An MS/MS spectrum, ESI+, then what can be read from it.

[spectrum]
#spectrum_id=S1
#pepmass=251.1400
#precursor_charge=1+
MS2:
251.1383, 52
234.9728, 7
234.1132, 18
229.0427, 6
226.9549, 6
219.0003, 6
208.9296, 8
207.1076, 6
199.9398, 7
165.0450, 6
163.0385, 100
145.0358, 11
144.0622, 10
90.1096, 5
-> C13H19N2O3+; most likely C13H18N2O3 as [M+H]+. No structure assigned. RT = 50 s.
Possible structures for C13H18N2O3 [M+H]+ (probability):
Caffeoyl putrescin, NCCCCNC(=O)C=Cc1ccc(O)c(O)c1 0.31
other 0.69
Fragment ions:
163.0385: C9H7O3+ (loss of C4H12N2)
234.1132: C13H16NO3+ (loss of NH3)
251.1383: C13H19N2O3+ precursor

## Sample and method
Organism: Homo sapiens
Instrument: impact
Study design: Fecal metabolomics of healthy rural infants sampled repeatedly over a series of study visits in a legume supplementation study. The design supports comparing metabolite profiles across study days within the same infants.
Run details: extract: ethanol-water (9:1); method: C18 reverse phase, ESI positive, Maxis Impact HD; time: day 12; material: feces; clinical group: healthy
Title: Malawi Legume Study
MassIVE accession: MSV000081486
